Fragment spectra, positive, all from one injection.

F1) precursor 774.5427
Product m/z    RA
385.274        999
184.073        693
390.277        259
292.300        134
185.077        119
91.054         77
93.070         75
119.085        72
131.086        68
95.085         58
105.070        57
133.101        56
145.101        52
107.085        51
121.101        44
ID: The ion is C45H77NO7P+. (p = 0.99). RT 19.9 min.

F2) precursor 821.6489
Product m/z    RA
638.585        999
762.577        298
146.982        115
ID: Main product ions: 762.577 C43H82NNaO6P+, 146.982 C2H5NaO4P+. C46H91N2NaO6P+; most likely C46H91N2O6P as [M+Na]+. No structure assigned. Likely class: Sphingolipids. (p = 0.99). RT 22.9 min.

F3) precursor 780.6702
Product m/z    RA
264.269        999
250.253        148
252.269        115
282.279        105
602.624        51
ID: Peaks explained: 264.269 C18H34N+, 252.269 C17H34N+, 250.253 C17H32N+. C47H90NO7+; most likely C47H91NO8 as [M+H-H2O]+. No structure assigned. (p = 0.99). RT 24.0 min.

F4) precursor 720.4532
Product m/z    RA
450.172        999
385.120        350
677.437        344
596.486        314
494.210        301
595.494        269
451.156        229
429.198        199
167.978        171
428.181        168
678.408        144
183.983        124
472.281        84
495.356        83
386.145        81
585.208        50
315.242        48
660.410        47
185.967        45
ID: Not annotated. RT 18.2 min.

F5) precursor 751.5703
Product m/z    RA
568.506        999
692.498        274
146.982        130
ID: Fragments: 692.498 C38H72NNaO6P+, 146.982 C2H5NaO4P+. Lipid SM 36:2;O2 (C41H81N2O6P, [M+Na]+); chains and positions are not fixed. (p = 0.99). RT 18.7 min.

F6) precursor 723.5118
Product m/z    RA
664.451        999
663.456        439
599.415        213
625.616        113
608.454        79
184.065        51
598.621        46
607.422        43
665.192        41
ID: Unknown. RT 21.2 min.

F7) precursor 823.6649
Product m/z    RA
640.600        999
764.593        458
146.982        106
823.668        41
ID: Fragment formulas: 764.593 C43H84NNaO6P+, 146.982 C2H5NaO4P+. C46H93N2NaO6P+; most likely C46H93N2O6P as [M+Na]+. No structure assigned. (p = 0.92). RT 23.6 min.

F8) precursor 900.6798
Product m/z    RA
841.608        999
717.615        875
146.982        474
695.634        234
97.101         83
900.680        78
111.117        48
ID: Fragment formulas: 841.608 C49H87NaO7P+, 695.634 C47H83O3+, 146.982 C2H5NaO4P+, 97.101 C7H13+. C52H96NNaO7P+; most likely C52H96NO7P as [M+Na]+. No structure assigned. (p = 0.96). RT 24.0 min.

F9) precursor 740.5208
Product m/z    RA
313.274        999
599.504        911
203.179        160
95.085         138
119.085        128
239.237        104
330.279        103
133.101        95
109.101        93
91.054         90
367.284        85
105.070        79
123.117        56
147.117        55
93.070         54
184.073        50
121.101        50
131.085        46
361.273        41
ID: The ion is C41H75NO8P+. (p = 1.00). RT 19.2 min.

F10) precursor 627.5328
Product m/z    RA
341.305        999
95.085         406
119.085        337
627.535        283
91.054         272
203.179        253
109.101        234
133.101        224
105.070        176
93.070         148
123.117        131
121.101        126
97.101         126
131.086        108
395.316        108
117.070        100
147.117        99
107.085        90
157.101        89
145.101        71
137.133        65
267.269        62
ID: Fragment formulas: 341.305 C21H41O3+, 203.179 C15H23+, 119.085 C9H11+, 109.101 C8H13+, 95.085 C7H11+, 91.054 C7H7+. C41H71O4+; most likely C41H72O5 as [M+H-H2O]+. No structure assigned. Likely class: Glycerolipids. (p = 0.95). RT 21.1 min.

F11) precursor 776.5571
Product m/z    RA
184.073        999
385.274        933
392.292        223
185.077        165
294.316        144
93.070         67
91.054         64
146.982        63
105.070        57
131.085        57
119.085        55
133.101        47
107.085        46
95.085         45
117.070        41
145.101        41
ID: Assigned ions: 392.292 C20H43NO4P+, 385.274 C25H37O3+, 294.316 C20H40N+, 184.073 C5H15NO4P+, 93.070 C7H9+, 91.054 C7H7+. The ion is C45H79NO7P+. Likely class: Glycerophospholipids. (p = 0.99). RT 21.5 min.

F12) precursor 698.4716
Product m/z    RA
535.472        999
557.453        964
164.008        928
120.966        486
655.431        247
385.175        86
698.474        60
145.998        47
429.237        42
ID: Main product ions: 655.431 C34H65NaO8P+, 557.453 C34H62NaO4+, 535.472 C34H63O4+, 164.008 C2H8NNaO4P+. C36H70NNaO8P+; most likely C36H70NO8P as [M+Na]+. No structure assigned. (p = 0.99). RT 18.1 min.

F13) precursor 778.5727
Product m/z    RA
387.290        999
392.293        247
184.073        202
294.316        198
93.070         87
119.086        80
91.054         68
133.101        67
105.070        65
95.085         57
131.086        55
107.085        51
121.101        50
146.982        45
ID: Fragments: 392.293 C20H43NO4P+, 387.290 C25H39O3+. The ion is C45H81NO7P+. (p = 1.00). RT 22.5 min.

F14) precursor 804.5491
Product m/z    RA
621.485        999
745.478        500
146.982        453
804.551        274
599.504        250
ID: Fragments: 745.478 C41H71NaO8P+, 599.504 C39H67O4+, 146.982 C2H5NaO4P+. C44H80NNaO8P+; most likely C44H80NO8P as [M+Na]+. No structure assigned. Likely class: Glycerophospholipids. (p = 0.94). RT 17.7 min.

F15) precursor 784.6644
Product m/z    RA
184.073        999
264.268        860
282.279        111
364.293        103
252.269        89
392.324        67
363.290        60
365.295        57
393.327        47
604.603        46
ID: Assigned ions: 604.603 C40H78NO2+, 363.290 C23H39O3+, 282.279 C18H36NO+, 264.268 C18H34N+, 252.269 C17H34N+. Fragments are those of a hexosylceramide. Mass fits HexCer 18:1;O2/22:0, C46H89NO8, as [M+H]+. Double-bond positions are not determined. RT 23.5 min.

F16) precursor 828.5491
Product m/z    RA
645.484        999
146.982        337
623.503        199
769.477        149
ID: Fragments: 769.477 C43H71NaO8P+, 146.982 C2H5NaO4P+. C46H80NNaO8P+; most likely C46H80NO8P as [M+Na]+. No structure assigned. (p = 0.98). RT 18.4 min.

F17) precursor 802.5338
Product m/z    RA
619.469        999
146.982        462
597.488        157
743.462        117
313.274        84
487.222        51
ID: Main product ions: 743.462 C41H69NaO8P+, 597.488 C39H65O4+, 146.982 C2H5NaO4P+. C44H78NNaO8P+; most likely C44H78NO8P as [M+Na]+. No structure assigned. (p = 0.99). RT 17.5 min.

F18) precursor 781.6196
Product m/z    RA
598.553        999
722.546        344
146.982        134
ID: Fragment formulas: 722.546 C40H78NNaO6P+, 146.982 C2H5NaO4P+. C43H87N2NaO6P+; most likely C43H87N2O6P as [M+Na]+. No structure assigned. (p = 0.95). RT 22.2 min.

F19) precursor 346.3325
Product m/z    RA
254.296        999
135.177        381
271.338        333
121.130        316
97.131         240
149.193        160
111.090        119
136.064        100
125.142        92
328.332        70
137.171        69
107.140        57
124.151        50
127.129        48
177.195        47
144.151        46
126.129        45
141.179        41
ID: No annotation. RT 22.7 min.

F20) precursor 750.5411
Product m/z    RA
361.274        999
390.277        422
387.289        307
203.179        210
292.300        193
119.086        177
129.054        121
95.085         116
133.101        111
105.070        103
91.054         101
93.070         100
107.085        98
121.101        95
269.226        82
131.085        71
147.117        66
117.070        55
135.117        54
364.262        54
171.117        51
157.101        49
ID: Main product ions: 390.277 C20H41NO4P+, 361.274 C23H37O3+. The ion is C43H77NO7P+. Likely class: Glycerophospholipids. (p = 1.00). RT 20.5 min.

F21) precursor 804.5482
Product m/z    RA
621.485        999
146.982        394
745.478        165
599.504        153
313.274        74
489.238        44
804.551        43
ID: Assigned ions: 745.478 C41H71NaO8P+, 599.504 C39H67O4+, 489.238 C25H39NaO6P+, 313.274 C19H37O3+, 146.982 C2H5NaO4P+. C44H80NNaO8P+; most likely C44H80NO8P as [M+Na]+. No structure assigned. Likely class: Glycerophospholipids. (p = 0.95). RT 18.9 min.

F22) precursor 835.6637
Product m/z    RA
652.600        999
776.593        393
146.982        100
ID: Fragments: 776.593 C44H84NNaO6P+, 146.982 C2H5NaO4P+. Lipid SM 42:2;O2 (C47H93N2O6P, [M+Na]+); chains and positions are not fixed. (p = 0.95). RT 23.4 min.

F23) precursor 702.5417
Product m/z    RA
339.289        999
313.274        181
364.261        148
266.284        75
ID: Assigned ions: 364.261 C18H39NO4P+, 339.289 C21H39O3+, 313.274 C19H37O3+. C39H77NO7P+; most likely C39H76NO7P as [M+H]+. No structure assigned. Likely class: Glycerophospholipids. (p = 0.99). RT 21.8 min.

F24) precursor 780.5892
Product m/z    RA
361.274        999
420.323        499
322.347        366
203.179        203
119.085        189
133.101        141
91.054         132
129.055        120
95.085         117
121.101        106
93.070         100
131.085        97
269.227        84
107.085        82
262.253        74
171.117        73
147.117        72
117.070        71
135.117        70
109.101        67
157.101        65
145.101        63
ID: The ion is C45H83NO7P+. (p = 1.00). RT 23.2 min.

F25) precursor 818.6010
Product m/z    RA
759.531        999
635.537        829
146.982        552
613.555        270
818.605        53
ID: Main product ions: 759.531 C43H77NaO7P+, 146.982 C2H5NaO4P+. C46H86NNaO7P+; most likely C46H86NO7P as [M+Na]+. No structure assigned. Likely class: Glycerophospholipids. (p = 0.99). RT 21.8 min.

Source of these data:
Organism or sample type: Homo sapiens
Acquired on: LTQ Velos ETD
Sample: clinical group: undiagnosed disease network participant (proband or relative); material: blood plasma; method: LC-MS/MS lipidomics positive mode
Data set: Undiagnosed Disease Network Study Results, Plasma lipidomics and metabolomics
